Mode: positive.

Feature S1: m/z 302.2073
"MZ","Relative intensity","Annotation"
"69.0700","0.03",""
"70.0657","0.03",""
"86.0964","1.00","C5H12N+"
"120.0812","0.03",""
"129.1026","0.03",""
"132.1020","0.05","C6H14NO2+"
"140.0705","0.04",""
"143.1177","0.27","C7H15N2O+"
"171.1132","0.12","C8H15N2O2+"
"189.1239","0.14","C8H17N2O3+"
Result: Likely formula C14H27N3O4 ([M+H]+, ion C14H28N3O4+). tR 161 s.

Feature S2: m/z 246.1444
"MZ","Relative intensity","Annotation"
"69.0702","0.26","C5H9+"
"70.0652","0.38","C4H8N+"
"72.0809","0.43","C4H10N+"
"84.0444","0.11","C4H6NO+"
"84.0806","0.38","C5H10N+"
"86.0963","0.48","C5H12N+"
"87.0552","0.50","C3H7N2O+"
"110.0236","0.23","C5H4NO2+"
"129.1018","0.27","C6H13N2O+"
"132.1016","0.08","C6H14NO2+"
"141.1019","0.71","C7H13N2O+"
"147.1124","0.29","C6H15N2O2+"
"166.0861","1.00","C9H12NO2+"
"183.1123","0.11","C9H15N2O2+"
"187.1070","0.62","C8H15N2O3+"
"200.1391","0.32","C9H18N3O2+"
"212.0909","0.80",""
"229.1183","0.25","C10H17N2O4+"
Result: Likely formula C10H19N3O4 ([M+H]+, ion C10H20N3O4+). Likely class: Carboxylic acids and derivatives. tR 33 s.
Chance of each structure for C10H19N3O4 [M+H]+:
  Asparaginyl-Isoleucine, CCC(C)C(NC(=O)C(N)CC(N)=O)C(=O)O 0.11
  Asn-Leu, CC(C)CC(NC(=O)C(N)CC(N)=O)C(=O)O 0.05
  none of these 0.84

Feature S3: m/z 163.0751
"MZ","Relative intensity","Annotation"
"80.9451","0.03",""
"84.9593","0.02",""
"93.0697","0.03",""
"100.0242","0.07",""
"105.0333","1.00","C7H5O+"
"106.0367","0.04",""
"107.0855","0.03",""
"113.9635","0.04",""
"116.9661","0.04",""
"121.1010","0.02",""
"139.9820","0.11",""
"140.0296","0.03",""
"163.0749","0.32","C10H11O2+ (precursor)"
Result: Composition C10H11O2+; not identified further. tR 261 s.
Chance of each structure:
  3-hydroxypropyl benzoate, O=C(OCCCO)c1ccccc1 as [M+H-H2O]+ 0.05
  Benzoylacetone, CC(=O)CC(=O)c1ccccc1 as [M+H]+ 0.05
  Allyl benzoate, C=CCOC(=O)c1ccccc1 as [M+H]+ 0.04
  none of these 0.86

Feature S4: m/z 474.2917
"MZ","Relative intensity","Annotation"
"70.0652","0.23","C4H8N+"
"72.0809","0.11","C4H10N+"
"84.0808","0.05","C5H10N+"
"86.0964","1.00","C5H12N+"
"87.0998","0.05",""
"102.8572","0.05",""
"129.1018","0.08","C6H13N2O+"
"141.0655","0.19","C6H9N2O2+"
"151.9354","0.05",""
"155.1389","0.05",""
"157.1336","0.11","C8H17N2O+"
"167.0809","0.09","C8H11N2O2+"
"212.1023","0.49","C9H14N3O3+"
"230.1133","0.11","C9H16N3O4+"
"245.1856","0.06","C12H25N2O3+"
"315.2015","0.07","C14H27N4O4+"
"319.3689","0.05",""
"343.1964","0.08","C15H27N4O5+"
Result: Likely formula C21H39N5O7 ([M+H]+, ion C21H40N5O7+). tR 167 s.

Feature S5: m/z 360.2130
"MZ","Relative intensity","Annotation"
"55.0547","0.02",""
"70.0654","0.06","C4H8N+"
"72.0809","1.00","C4H10N+"
"84.0444","0.08","C4H6NO+"
"84.0807","0.02",""
"86.0962","0.18","C5H12N+"
"102.0546","0.14","C4H8NO2+"
"129.1020","0.07","C6H13N2O+"
"132.1013","0.13","C6H14NO2+"
"143.1183","0.03",""
"183.1121","0.03",""
"197.1288","0.11","C10H17N2O2+"
"201.1229","0.56","C9H17N2O3+"
"229.1179","0.36","C10H17N2O4+"
"243.1332","0.25","C11H19N2O4+"
Result: Likely formula C16H29N3O6 ([M+H]+, ion C16H30N3O6+). tR 145 s.

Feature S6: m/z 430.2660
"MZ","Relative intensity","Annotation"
"70.0654","0.05","C4H8N+"
"72.0810","0.10","C4H10N+"
"83.0604","0.06","C4H7N2+"
"84.0444","0.14","C4H6NO+"
"84.0809","0.06","C5H10N+"
"86.0963","1.00","C5H12N+"
"101.0709","0.05","C4H9N2O+"
"129.0658","0.08","C5H9N2O2+"
"129.1019","0.14","C6H13N2O+"
"141.0652","0.03",""
"143.1177","0.03",""
"189.1227","0.18","C8H17N2O3+"
"196.1436","0.25","C10H18N3O+"
"197.1285","0.22","C10H17N2O2+"
"214.1548","0.24","C10H20N3O2+"
"224.1386","0.17","C11H18N3O2+"
"242.1495","0.11","C11H20N3O3+"
"412.2539","0.10","C19H34N5O5+"
Result: Likely formula C19H35N5O6 ([M+H]+, ion C19H36N5O6+). Likely class: Polypeptides. tR 147 s.
Chance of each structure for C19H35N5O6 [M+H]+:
  CC(C)CC(NC(=O)C(N)CCC(N)=O)C(=O)NC(CC(C)C)C(=O)NCC(=O)O 0.17
  none of these 0.83

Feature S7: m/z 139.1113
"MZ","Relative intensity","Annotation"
"55.0546","0.27","C4H7+"
"56.9651","0.12",""
"69.0700","1.00","C5H9+"
"70.0734","0.03",""
"74.0965","0.08",""
"139.1114","0.03","C9H15O+ (precursor)"
Result: Composition C9H15O+; not identified further. tR 251 s.

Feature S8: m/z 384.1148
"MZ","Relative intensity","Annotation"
"55.0181","0.02","C3H3O+"
"70.0653","0.04",""
"84.0807","0.11",""
"110.0706","0.06",""
"136.0616","0.09","C5H6N5+"
"156.0764","0.04",""
"162.0772","0.14","C7H8N5+"
"188.0566","0.05","C8H6N5O+"
"234.0614","0.14","C9H8N5O3+"
"252.0721","1.00","C9H10N5O4+"
"252.0987","0.03",""
"253.0750","0.03",""
"304.2151","0.03",""
"306.9323","0.03",""
"384.1163","0.13","C14H18N5O8+ (precursor)"
Result: C14H17N5O8, [M+H]+: S-N6-succinyladenosine or an isomer (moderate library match). n1cn(C2OC(CO)C(O)C2O)c2ncnc(NC(CC(=O)O)C(=O)O)c12. Belongs to Nucleosides, nucleotides, and analogues > Purine nucleosides. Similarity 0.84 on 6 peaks. tR 35 s.

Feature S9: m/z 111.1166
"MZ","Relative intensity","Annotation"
"53.0028","0.04",""
"55.0547","0.21","C4H7+"
"67.0544","0.02",""
"68.0077","0.02",""
"69.0701","1.00","C5H9+"
"70.0290","0.03",""
"70.0653","0.05",""
"70.9419","0.30",""
"77.0129","0.04",""
"87.0040","0.02",""
"88.9523","0.11",""
"93.0697","0.02",""
Result: Composition C8H15+; not identified further. tR 255 s.

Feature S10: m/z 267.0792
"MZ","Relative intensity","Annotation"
"58.9135","0.05",""
"70.0283","0.06","C3H4NO+"
"74.0601","0.09","C3H8NO+"
"91.0546","0.06","C7H7+"
"106.0649","1.00","C7H8N+"
"116.0160","0.34","C4H6NOS+"
"118.0648","0.27","C8H8N+"
"121.0102","0.06","C7H5S+"
"164.0527","0.75","C9H10NS+"
"164.0699","0.70","C9H10NO2+"
"169.9372","0.06",""
"267.0785","0.50","C12H15N2O3S+ (precursor)"
Result: Likely formula C12H14N2O3S ([M+H]+, ion C12H15N2O3S+). Likely class: Carboxylic acids and derivatives. tR 181 s.
Chance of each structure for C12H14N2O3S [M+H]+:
  O=C(O)CNC(=O)C1CSC(c2ccccc2)N1 (in silico) 0.20
  (2-aminoacetyl) 2-phenyl-1,3-thiazolidine-4-carboxylate, NCC(=O)OC(=O)C1CSC(c2ccccc2)N1 0.04
  none of these 0.76

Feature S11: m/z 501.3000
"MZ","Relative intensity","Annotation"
"83.0604","0.09","C4H7N2+"
"84.0447","0.09","C4H6NO+"
"86.0964","1.00","C5H12N+"
"101.0709","0.09","C4H9N2O+"
"129.1015","0.10","C6H13N2O+"
"130.0497","0.10","C5H8NO3+"
"147.0764","0.64","C5H11N2O3+"
"196.1441","0.25","C10H18N3O+"
"197.1282","0.16","C10H17N2O2+"
"214.1558","0.23",""
"224.1400","0.12","C13H20O3+•"
"242.1500","0.10","C11H20N3O3+"
"260.1595","0.34","C11H22N3O4+"
"302.0163","0.08",""
"338.1982","0.08",""
"363.1400","0.07",""
"400.7067","0.08",""
"455.0523","0.08",""
Result: Likely formula C22H40N6O7 ([M+H]+, ion C22H41N6O7+). Likely class: Polypeptides. tR 137 s.
Chance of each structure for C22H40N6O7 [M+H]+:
  CC(C)CC(NC(=O)C(N)CCC(N)=O)C(=O)NC(CC(C)C)C(=O)NC(CCC(N)=O)C(=O)O (in silico) 0.11
  CCC(C)C(NC(=O)C(N)CCC(N)=O)C(=O)NC(CC(C)C)C(=O)NC(CCC(N)=O)C(=O)O (in silico) 0.04
  none of these 0.85

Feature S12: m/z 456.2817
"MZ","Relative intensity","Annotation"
"70.0653","1.00","C4H8N+"
"84.0806","0.10","C5H10N+"
"86.0963","0.62","C5H12N+"
"107.0524","0.05",""
"124.1086","0.04",""
"127.0861","0.09","C6H11N2O+"
"129.1021","0.09","C6H13N2O+"
"129.1512","0.05",""
"143.1179","0.11","C7H15N2O+"
"155.0813","0.39","C7H11N2O2+"
"184.1078","0.10","C8H14N3O2+"
"197.1201","0.05",""
"211.1272","0.05",""
"212.1026","0.90","C9H14N3O3+"
"213.1060","0.05",""
"297.1916","0.22","C14H25N4O3+"
"325.1868","0.24","C15H25N4O4+"
"456.2823","0.23","C21H38N5O6+ (precursor)"
Result: Likely formula C21H37N5O6 ([M+H]+, ion C21H38N5O6+). Likely class: Polypeptides. tR 173 s.

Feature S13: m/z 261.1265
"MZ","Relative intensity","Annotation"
"84.0806","0.16","C5H10N+"
"85.0105","0.34","C4H5S+"
"86.0963","0.38","C5H12N+"
"102.0370","1.00","C4H8NS+"
"129.1019","0.04",""
"132.1016","0.41","C6H14NO2+"
"158.1171","0.27","C8H16NO2+"
"172.0786","0.18","C8H14NOS+"
"197.1284","0.07","C10H17N2O2+"
"199.8446","0.04",""
"215.1208","0.18","C10H19N2OS+"
"261.1259","0.32","C11H21N2O3S+ (precursor)"
Result: Likely formula C11H20N2O3S ([M+H]+, ion C11H21N2O3S+). Likely class: Carboxylic acids and derivatives. tR 144 s.

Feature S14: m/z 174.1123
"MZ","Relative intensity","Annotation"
"60.0447","0.04","C2H6NO+"
"60.0559","0.15",""
"70.0653","0.23","C4H8N+"
"84.0807","0.11","C5H10N+"
"86.0963","0.12","C5H12N+"
"87.0440","0.04",""
"87.0551","0.05",""
"100.0757","0.08","C5H10NO+"
"112.0754","0.27","C6H10NO+"
"116.0704","0.13","C5H10NO2+"
"128.1064","0.08","C7H14NO+"
"130.0972","0.04",""
"138.0914","0.05","C8H12NO+"
"156.1017","1.00","C8H14NO2+"
"156.1380","0.03",""
"157.1062","0.06",""
"158.0924","0.03",""
"174.1121","0.24","C8H16NO3+ (precursor)"
Result: Likely formula C8H15NO3 ([M+H]+, ion C8H16NO3+). tR 30 s.

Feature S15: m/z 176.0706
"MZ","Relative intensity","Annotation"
"61.9977","0.04",""
"70.0656","0.05",""
"105.8887","0.06",""
"120.0807","0.08","C8H10N+"
"122.0713","0.05",""
"134.0600","0.09","C8H8NO+"
"148.0756","0.11","C9H10NO+"
"158.0605","0.07","C10H8NO+"
"176.0700","1.00","C10H10NO2+ (precursor)"
Result: Likely formula C10H9NO2 ([M+H]+, ion C10H10NO2+). tR 149 s.
Chance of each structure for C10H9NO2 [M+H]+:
  1-phenylpyrrolidine-2,5-dione, O=C1CCC(=O)N1c1ccccc1 0.28
  6,9b-dihydro-5aH-[1,3]oxazolo[2,3-a]isoindol-5-one, O=C1C2CC=CC=C2C2OC=CN12 0.03
  none of these 0.69

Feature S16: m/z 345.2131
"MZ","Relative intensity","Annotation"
"56.0778","0.06",""
"70.0659","0.07","C4H8N+"
"72.0809","0.73","C4H10N+"
"84.0809","0.07","C5H10N+"
"86.0965","0.27","C5H12N+"
"111.9555","0.07",""
"127.0866","0.08","C6H11N2O+"
"129.1020","0.09","C6H13N2O+"
"132.1018","0.09","C6H14NO2+"
"141.1024","0.11","C7H13N2O+"
"169.0972","0.12","C8H13N2O2+"
"186.1234","1.00","C8H16N3O2+"
"214.1188","0.27","C9H16N3O3+"
Result: Likely formula C15H28N4O5 ([M+H]+, ion C15H29N4O5+). tR 124 s.
Chance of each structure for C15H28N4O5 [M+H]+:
  Asn-Val-Ile, CCC(C)C(NC(=O)C(NC(=O)C(N)CC(N)=O)C(C)C)C(=O)O 0.11
  Asn-Val-Leu, CC(C)CC(NC(=O)C(NC(=O)C(N)CC(N)=O)C(C)C)C(=O)O 0.05
  none of these 0.84

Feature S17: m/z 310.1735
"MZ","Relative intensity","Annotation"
"84.0808","0.11","C5H10N+"
"92.1100","0.05",""
"136.0755","0.05","C8H10NO+"
"151.0336","0.06",""
"154.0839","0.11","C6H13NNaO2+"
"176.9530","0.06",""
"184.7992","0.05",""
"197.0892","0.68","C7H14N2NaO3+"
"224.0586","0.05",""
"284.1310","0.05",""
"310.1728","1.00","C13H25N3NaO4+ (precursor)"
Result: Likely formula C13H25N3O4 ([M+Na]+, ion C13H25N3NaO4+). tR 128 s.

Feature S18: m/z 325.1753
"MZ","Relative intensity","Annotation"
"55.0546","0.03","C4H7+"
"83.0490","0.01","C5H7O+"
"84.0806","0.01","C5H10N+"
"86.0963","0.01","C5H12N+"
"101.0595","0.04","C5H9O2+"
"125.0706","0.01","C6H9N2O+"
"126.0545","0.02","C6H8NO2+"
"163.0865","0.01","C9H11N2O+"
"207.1124","0.10","C11H15N2O2+"
"225.1231","0.10","C11H17N2O3+"
"226.1259","0.01",""
"307.1638","0.06","C16H23N2O4+"
"325.1748","1.00","C16H25N2O5+ (precursor)"
Result: Tentative composition C16H25N2O5+. tR 145 s.

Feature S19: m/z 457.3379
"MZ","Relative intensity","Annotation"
"69.0699","0.05","C5H9+"
"70.0653","0.04",""
"72.0808","0.17","C4H10N+"
"86.0964","1.00","C5H12N+"
"168.0602","0.03",""
"185.1649","0.41","C10H21N2O+"
"213.1598","0.35","C11H21N2O2+"
"245.1852","0.27","C12H25N2O3+"
"303.9399","0.03",""
"412.2141","0.03",""
"448.0729","0.04",""
Result: Likely formula C23H44N4O5 ([M+H]+, ion C23H45N4O5+). tR 205 s.

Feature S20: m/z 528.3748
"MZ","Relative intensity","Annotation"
"70.0654","0.06","C4H8N+"
"72.0812","0.38","C4H10N+"
"86.0964","1.00","C5H12N+"
"93.1242","0.07",""
"148.1855","0.06",""
"157.1332","0.51","C8H17N2O+"
"185.1282","0.85","C9H17N2O2+"
"185.1650","0.29","C10H21N2O+"
"186.1325","0.07",""
"213.1599","0.24","C11H21N2O2+"
"245.1867","0.12",""
"284.1949","0.53",""
Result: Composition C26H50N5O6+; not identified further. Likely class: Carboxylic acids and derivatives. tR 214 s.

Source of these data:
Species: Rattus
Mass spectrometer: Q Exactive
Preparation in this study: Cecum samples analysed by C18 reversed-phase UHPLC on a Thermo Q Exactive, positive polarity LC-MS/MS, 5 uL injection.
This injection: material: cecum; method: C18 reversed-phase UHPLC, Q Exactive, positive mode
Dataset: SEED - Rat Cecum
Keywords: SEED, CMI, rat, cecum
MassIVE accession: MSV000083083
